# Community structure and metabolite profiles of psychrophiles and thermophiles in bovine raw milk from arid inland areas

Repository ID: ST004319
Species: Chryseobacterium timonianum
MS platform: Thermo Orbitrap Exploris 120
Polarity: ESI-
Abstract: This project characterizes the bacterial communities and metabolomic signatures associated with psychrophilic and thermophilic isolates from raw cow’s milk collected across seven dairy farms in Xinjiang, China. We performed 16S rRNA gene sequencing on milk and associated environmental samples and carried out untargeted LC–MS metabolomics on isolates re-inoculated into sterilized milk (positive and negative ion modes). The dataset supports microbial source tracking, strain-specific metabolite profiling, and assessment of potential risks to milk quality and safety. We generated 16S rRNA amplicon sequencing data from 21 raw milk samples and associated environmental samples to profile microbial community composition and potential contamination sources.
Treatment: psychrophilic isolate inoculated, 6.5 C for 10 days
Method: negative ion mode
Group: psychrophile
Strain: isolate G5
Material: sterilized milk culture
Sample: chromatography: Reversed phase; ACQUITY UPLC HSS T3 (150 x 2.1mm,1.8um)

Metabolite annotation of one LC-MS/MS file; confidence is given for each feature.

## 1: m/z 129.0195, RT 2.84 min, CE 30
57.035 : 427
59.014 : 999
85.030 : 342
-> C5H5O4-; most likely C5H6O4 as [M-H]-. No structure assigned.
Fragment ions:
57.035 = C3H5O-
59.014 = C2H3O2-
85.030 = C4H5O2-

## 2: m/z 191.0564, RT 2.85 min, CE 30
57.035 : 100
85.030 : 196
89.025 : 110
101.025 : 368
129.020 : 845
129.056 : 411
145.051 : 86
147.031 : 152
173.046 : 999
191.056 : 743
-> Ion formula C7H11O6-; adduct and structure open.
Fragment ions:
57.035 = C3H5O-
85.030 = C4H5O2-
89.025 = C3H5O3-
101.025 = C4H5O3-
129.020 = C5H5O4-
129.056 = C6H9O3-
145.051 = C6H9O4-
147.031 = C5H7O5-
173.046 = C7H9O5-
191.056 = C7H11O6- precursor

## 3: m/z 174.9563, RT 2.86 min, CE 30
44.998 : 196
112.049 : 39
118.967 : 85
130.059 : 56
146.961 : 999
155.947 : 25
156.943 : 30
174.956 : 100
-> Unassigned.

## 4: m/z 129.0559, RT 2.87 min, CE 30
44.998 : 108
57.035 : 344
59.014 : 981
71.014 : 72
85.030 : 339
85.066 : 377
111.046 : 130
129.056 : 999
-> Ion formula C6H9O3-; adduct and structure open.
Fragment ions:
44.998 = CHO2-
57.035 = C3H5O-
59.014 = C2H3O2-
71.014 = C3H3O2-
85.030 = C4H5O2-
85.066 = C5H9O-
111.046 = C6H7O2-
129.056 = C6H9O3- precursor

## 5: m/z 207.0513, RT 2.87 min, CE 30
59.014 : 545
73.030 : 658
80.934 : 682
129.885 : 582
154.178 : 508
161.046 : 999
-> Ion formula C7H11O7-; adduct and structure open.
Fragment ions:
59.014 = C2H3O2-
73.030 = C3H5O2-
161.046 = C6H9O5-

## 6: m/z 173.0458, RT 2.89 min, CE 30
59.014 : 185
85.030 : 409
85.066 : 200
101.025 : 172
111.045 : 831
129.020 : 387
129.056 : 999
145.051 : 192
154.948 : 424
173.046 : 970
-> C7H9O5-; most likely C7H10O5 as [M-H]-. No structure assigned.
Ranked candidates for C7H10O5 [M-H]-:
30% 2-Oxoheptanedioic acid, O=C(O)CCCCC(=O)C(=O)O
5% C=C(C(=O)O)C(O)CCC(=O)O (in silico)
4% 2-(2-oxoethyl)pentanedioic acid, O=CCC(CCC(=O)O)C(=O)O
3% O=C(O)CCC1OC(=O)CC1O (in silico)
58% none of these
Fragment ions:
59.014 = C2H3O2-
85.030 = C4H5O2-
85.066 = C5H9O-
101.025 = C4H5O3-
111.045 = C6H7O2-
129.020 = C5H5O4-
129.056 = C6H9O3-
145.051 = C6H9O4-
173.046 = C7H9O5- precursor

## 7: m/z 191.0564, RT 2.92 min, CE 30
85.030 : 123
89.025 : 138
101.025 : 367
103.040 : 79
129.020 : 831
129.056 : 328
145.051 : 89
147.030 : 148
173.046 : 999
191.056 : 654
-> Ion formula C7H11O6-; adduct and structure open.
Fragment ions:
85.030 = C4H5O2-
89.025 = C3H5O3-
101.025 = C4H5O3-
103.040 = C4H7O3-
129.020 = C5H5O4-
129.056 = C6H9O3-
145.051 = C6H9O4-
147.030 = C5H7O5-
173.046 = C7H9O5-
191.056 = C7H11O6- precursor

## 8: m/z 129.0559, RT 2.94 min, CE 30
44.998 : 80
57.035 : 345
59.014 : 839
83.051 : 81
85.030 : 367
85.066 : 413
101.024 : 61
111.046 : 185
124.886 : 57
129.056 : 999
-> Ion formula C6H9O3-; adduct and structure open.
Fragment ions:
44.998 = CHO2-
57.035 = C3H5O-
59.014 = C2H3O2-
83.051 = C5H7O-
85.030 = C4H5O2-
85.066 = C5H9O-
101.024 = C4H5O3-
111.046 = C6H7O2-
129.056 = C6H9O3- precursor

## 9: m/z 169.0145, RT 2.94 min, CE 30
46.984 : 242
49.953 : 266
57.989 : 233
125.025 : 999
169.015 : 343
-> C7H5O5-; most likely C7H6O5 as [M-H]-. No structure assigned.
Ranked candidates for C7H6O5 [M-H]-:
30% Phloroglucinol carboxylic acid, O=C(O)c1c(O)cc(O)cc1O
12% Gallic acid, O=C(O)c1cc(O)c(O)c(O)c1
4% 2-hydroperoxy-6-hydroxybenzoic acid, O=C(O)c1c(O)cccc1OO
54% none of these
Fragment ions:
125.025 = C6H5O3-
169.015 = C7H5O5- precursor

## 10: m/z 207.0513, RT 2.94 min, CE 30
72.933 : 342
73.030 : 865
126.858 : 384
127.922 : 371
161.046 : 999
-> Ion formula C7H11O7-; adduct and structure open.
Fragment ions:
73.030 = C3H5O2-
161.046 = C6H9O5-

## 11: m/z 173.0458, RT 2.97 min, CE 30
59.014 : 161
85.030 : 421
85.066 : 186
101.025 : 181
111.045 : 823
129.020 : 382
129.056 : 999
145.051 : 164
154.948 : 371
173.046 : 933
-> Ion formula C7H9O5-; adduct and structure open.
Fragment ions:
59.014 = C2H3O2-
85.030 = C4H5O2-
85.066 = C5H9O-
101.025 = C4H5O3-
111.045 = C6H7O2-
129.020 = C5H5O4-
129.056 = C6H9O3-
145.051 = C6H9O4-
173.046 = C7H9O5- precursor

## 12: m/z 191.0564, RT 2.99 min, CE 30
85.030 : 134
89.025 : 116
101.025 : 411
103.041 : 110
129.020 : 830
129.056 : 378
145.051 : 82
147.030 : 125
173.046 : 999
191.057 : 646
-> Ion formula C7H11O6-; adduct and structure open.
Fragment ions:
85.030 = C4H5O2-
89.025 = C3H5O3-
101.025 = C4H5O3-
103.041 = C4H7O3-
129.020 = C5H5O4-
129.056 = C6H9O3-
145.051 = C6H9O4-
147.030 = C5H7O5-
173.046 = C7H9O5-
191.057 = C7H11O6- precursor

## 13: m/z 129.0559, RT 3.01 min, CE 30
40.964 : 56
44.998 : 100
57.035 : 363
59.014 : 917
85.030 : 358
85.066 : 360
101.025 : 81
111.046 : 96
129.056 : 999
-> Ion formula C6H9O3-; adduct and structure open.
Fragment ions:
44.998 = CHO2-
57.035 = C3H5O-
59.014 = C2H3O2-
85.030 = C4H5O2-
85.066 = C5H9O-
101.025 = C4H5O3-
111.046 = C6H7O2-
129.056 = C6H9O3- precursor

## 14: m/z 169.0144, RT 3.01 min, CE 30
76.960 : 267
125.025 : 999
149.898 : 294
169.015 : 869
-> Ion formula C7H5O5-; adduct and structure open.
Fragment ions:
125.025 = C6H5O3-
169.015 = C7H5O5- precursor

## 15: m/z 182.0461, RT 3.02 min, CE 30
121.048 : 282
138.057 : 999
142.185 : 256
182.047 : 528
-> C8H8NO4-; most likely C8H9NO4 as [M-H]-. No structure assigned.
Ranked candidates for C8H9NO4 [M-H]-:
30% Dihydroxyphenylglycine, NC(C(=O)O)c1cc(O)cc(O)c1
70% none of these
Fragment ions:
138.057 = C7H8NO2-
182.047 = C8H8NO4- precursor

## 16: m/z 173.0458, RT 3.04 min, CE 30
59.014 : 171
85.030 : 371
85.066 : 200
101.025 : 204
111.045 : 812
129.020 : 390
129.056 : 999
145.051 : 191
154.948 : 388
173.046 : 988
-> Ion formula C7H9O5-; adduct and structure open.
Fragment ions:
59.014 = C2H3O2-
85.030 = C4H5O2-
85.066 = C5H9O-
101.025 = C4H5O3-
111.045 = C6H7O2-
129.020 = C5H5O4-
129.056 = C6H9O3-
145.051 = C6H9O4-
173.046 = C7H9O5- precursor

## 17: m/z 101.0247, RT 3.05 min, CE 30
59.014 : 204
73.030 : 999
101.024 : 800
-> Ion formula C4H5O3-; adduct and structure open.
Fragment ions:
59.014 = C2H3O2-
73.030 = C3H5O2-
101.024 = C4H5O3- precursor

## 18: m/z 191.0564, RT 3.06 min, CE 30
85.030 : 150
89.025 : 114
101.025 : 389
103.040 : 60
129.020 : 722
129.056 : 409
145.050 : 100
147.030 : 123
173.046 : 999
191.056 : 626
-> Ion formula C7H11O6-; adduct and structure open.
Fragment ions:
85.030 = C4H5O2-
89.025 = C3H5O3-
101.025 = C4H5O3-
103.040 = C4H7O3-
129.020 = C5H5O4-
129.056 = C6H9O3-
145.050 = C6H9O4-
147.030 = C5H7O5-
173.046 = C7H9O5-
191.056 = C7H11O6- precursor

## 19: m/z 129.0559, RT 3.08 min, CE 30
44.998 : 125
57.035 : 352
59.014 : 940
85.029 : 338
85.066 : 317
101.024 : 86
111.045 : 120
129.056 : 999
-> Ion formula C6H9O3-; adduct and structure open.
Fragment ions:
44.998 = CHO2-
57.035 = C3H5O-
59.014 = C2H3O2-
85.029 = C4H5O2-
85.066 = C5H9O-
101.024 = C4H5O3-
111.045 = C6H7O2-
129.056 = C6H9O3- precursor

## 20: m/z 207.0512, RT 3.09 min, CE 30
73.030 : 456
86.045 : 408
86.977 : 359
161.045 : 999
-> Ion formula C7H11O7-; adduct and structure open.
Fragment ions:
73.030 = C3H5O2-
161.045 = C6H9O5-

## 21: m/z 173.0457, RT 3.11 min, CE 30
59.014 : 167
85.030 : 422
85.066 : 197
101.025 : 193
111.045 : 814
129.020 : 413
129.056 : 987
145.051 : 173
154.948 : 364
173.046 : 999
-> Ion formula C7H9O5-; adduct and structure open.
Fragment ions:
59.014 = C2H3O2-
85.030 = C4H5O2-
85.066 = C5H9O-
101.025 = C4H5O3-
111.045 = C6H7O2-
129.020 = C5H5O4-
129.056 = C6H9O3-
145.051 = C6H9O4-
173.046 = C7H9O5- precursor

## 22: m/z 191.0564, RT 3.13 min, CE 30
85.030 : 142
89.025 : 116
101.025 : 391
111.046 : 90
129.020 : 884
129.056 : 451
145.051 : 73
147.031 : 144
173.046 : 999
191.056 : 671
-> Ion formula C7H11O6-; adduct and structure open.
Fragment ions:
85.030 = C4H5O2-
89.025 = C3H5O3-
101.025 = C4H5O3-
111.046 = C6H7O2-
129.020 = C5H5O4-
129.056 = C6H9O3-
145.051 = C6H9O4-
147.031 = C5H7O5-
173.046 = C7H9O5-
191.056 = C7H11O6- precursor

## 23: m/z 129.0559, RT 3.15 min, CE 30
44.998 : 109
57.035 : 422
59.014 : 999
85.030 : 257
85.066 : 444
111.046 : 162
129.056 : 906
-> Ion formula C6H9O3-; adduct and structure open.
Fragment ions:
44.998 = CHO2-
57.035 = C3H5O-
59.014 = C2H3O2-
85.030 = C4H5O2-
85.066 = C5H9O-
111.046 = C6H7O2-
129.056 = C6H9O3- precursor

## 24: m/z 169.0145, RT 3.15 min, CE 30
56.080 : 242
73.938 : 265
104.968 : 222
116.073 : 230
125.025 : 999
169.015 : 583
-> Ion formula C7H5O5-; adduct and structure open.
Fragment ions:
125.025 = C6H5O3-
169.015 = C7H5O5- precursor

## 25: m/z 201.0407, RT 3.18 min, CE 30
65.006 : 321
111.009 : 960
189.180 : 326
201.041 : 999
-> Ion formula C8H9O6-; adduct and structure open.
Ranked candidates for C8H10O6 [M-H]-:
20% 2-(1,2-dihydroxypropyl)-1,3-dioxepine-4,7-dione, CC(O)C(O)C1OC(=O)C=CC(=O)O1
10% 4,5-dimethoxy-5-oxo-3-(oxomethylidene)pentanoic acid, COC(=O)C(OC)C(=C=O)CC(=O)O
5% 4-ethoxy-2,3-dihydroperoxyphenol, CCOc1ccc(O)c(OO)c1OO
3% 2-(2-ethoxycarbonyl-4-oxooxetan-3-yl)acetic acid, CCOC(=O)C1OC(=O)C1CC(=O)O
62% none of these
Fragment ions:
111.009 = C5H3O3-
201.041 = C8H9O6- precursor

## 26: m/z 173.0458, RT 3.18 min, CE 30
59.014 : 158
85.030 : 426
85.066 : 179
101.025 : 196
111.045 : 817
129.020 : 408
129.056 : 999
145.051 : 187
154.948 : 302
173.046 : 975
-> Ion formula C7H9O5-; adduct and structure open.
Fragment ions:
59.014 = C2H3O2-
85.030 = C4H5O2-
85.066 = C5H9O-
101.025 = C4H5O3-
111.045 = C6H7O2-
129.020 = C5H5O4-
129.056 = C6H9O3-
145.051 = C6H9O4-
173.046 = C7H9O5- precursor

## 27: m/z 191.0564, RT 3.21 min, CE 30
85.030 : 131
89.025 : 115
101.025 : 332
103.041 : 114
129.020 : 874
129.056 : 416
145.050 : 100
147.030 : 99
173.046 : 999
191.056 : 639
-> Ion formula C7H11O6-; adduct and structure open.
Fragment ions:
85.030 = C4H5O2-
89.025 = C3H5O3-
101.025 = C4H5O3-
103.041 = C4H7O3-
129.020 = C5H5O4-
129.056 = C6H9O3-
145.050 = C6H9O4-
147.030 = C5H7O5-
173.046 = C7H9O5-
191.056 = C7H11O6- precursor

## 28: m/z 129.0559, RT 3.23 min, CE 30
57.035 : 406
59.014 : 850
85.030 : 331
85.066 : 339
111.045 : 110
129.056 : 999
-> Ion formula C6H9O3-; adduct and structure open.
Fragment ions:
57.035 = C3H5O-
59.014 = C2H3O2-
85.030 = C4H5O2-
85.066 = C5H9O-
111.045 = C6H7O2-
129.056 = C6H9O3- precursor

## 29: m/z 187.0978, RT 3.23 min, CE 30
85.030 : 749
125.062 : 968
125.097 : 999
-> Ion formula C9H15O4-; adduct and structure open.
Fragment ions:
85.030 = C4H5O2-
125.062 = C7H9O2-
125.097 = C8H13O-

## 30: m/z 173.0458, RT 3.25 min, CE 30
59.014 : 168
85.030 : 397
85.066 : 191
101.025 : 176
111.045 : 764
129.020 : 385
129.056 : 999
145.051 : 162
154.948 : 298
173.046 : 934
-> Ion formula C7H9O5-; adduct and structure open.
Fragment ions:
59.014 = C2H3O2-
85.030 = C4H5O2-
85.066 = C5H9O-
101.025 = C4H5O3-
111.045 = C6H7O2-
129.020 = C5H5O4-
129.056 = C6H9O3-
145.051 = C6H9O4-
173.046 = C7H9O5- precursor

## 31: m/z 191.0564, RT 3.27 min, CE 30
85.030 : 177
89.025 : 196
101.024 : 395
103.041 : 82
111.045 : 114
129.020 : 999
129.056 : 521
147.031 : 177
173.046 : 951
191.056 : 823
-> Ion formula C7H11O6-; adduct and structure open.
Fragment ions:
85.030 = C4H5O2-
89.025 = C3H5O3-
101.024 = C4H5O3-
103.041 = C4H7O3-
111.045 = C6H7O2-
129.020 = C5H5O4-
129.056 = C6H9O3-
147.031 = C5H7O5-
173.046 = C7H9O5-
191.056 = C7H11O6- precursor

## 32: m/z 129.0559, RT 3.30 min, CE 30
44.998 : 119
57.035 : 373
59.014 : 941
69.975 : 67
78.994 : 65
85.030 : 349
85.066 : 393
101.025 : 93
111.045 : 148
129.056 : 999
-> Ion formula C6H9O3-; adduct and structure open.
Fragment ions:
44.998 = CHO2-
57.035 = C3H5O-
59.014 = C2H3O2-
85.030 = C4H5O2-
85.066 = C5H9O-
101.025 = C4H5O3-
111.045 = C6H7O2-
129.056 = C6H9O3- precursor

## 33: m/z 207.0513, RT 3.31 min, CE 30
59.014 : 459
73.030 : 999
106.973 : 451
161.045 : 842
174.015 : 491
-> Ion formula C7H11O7-; adduct and structure open.
Fragment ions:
59.014 = C2H3O2-
73.030 = C3H5O2-
161.045 = C6H9O5-

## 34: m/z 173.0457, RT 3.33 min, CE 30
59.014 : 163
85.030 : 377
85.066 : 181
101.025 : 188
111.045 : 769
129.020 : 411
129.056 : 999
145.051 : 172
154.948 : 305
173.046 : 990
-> Ion formula C7H9O5-; adduct and structure open.
Fragment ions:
59.014 = C2H3O2-
85.030 = C4H5O2-
85.066 = C5H9O-
101.025 = C4H5O3-
111.045 = C6H7O2-
129.020 = C5H5O4-
129.056 = C6H9O3-
145.051 = C6H9O4-
173.046 = C7H9O5- precursor

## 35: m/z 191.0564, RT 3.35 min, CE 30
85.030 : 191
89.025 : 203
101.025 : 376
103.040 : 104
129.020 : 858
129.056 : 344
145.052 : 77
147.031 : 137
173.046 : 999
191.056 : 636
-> Ion formula C7H11O6-; adduct and structure open.
Fragment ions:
85.030 = C4H5O2-
89.025 = C3H5O3-
101.025 = C4H5O3-
103.040 = C4H7O3-
129.020 = C5H5O4-
129.056 = C6H9O3-
145.052 = C6H9O4-
147.031 = C5H7O5-
173.046 = C7H9O5-
191.056 = C7H11O6- precursor

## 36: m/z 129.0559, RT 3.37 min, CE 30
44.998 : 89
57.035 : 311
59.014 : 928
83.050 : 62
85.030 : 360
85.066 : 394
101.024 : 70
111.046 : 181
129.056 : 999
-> Ion formula C6H9O3-; adduct and structure open.
Fragment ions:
44.998 = CHO2-
57.035 = C3H5O-
59.014 = C2H3O2-
83.050 = C5H7O-
85.030 = C4H5O2-
85.066 = C5H9O-
101.024 = C4H5O3-
111.046 = C6H7O2-
129.056 = C6H9O3- precursor

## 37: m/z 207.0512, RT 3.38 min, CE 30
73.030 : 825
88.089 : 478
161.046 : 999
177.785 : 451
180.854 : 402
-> Ion formula C7H11O7-; adduct and structure open.
Fragment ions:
73.030 = C3H5O2-
161.046 = C6H9O5-

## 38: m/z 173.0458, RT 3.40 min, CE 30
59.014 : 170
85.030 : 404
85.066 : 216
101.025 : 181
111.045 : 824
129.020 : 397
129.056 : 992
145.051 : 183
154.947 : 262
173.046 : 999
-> Ion formula C7H9O5-; adduct and structure open.
Fragment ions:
59.014 = C2H3O2-
85.030 = C4H5O2-
85.066 = C5H9O-
101.025 = C4H5O3-
111.045 = C6H7O2-
129.020 = C5H5O4-
129.056 = C6H9O3-
145.051 = C6H9O4-
173.046 = C7H9O5- precursor
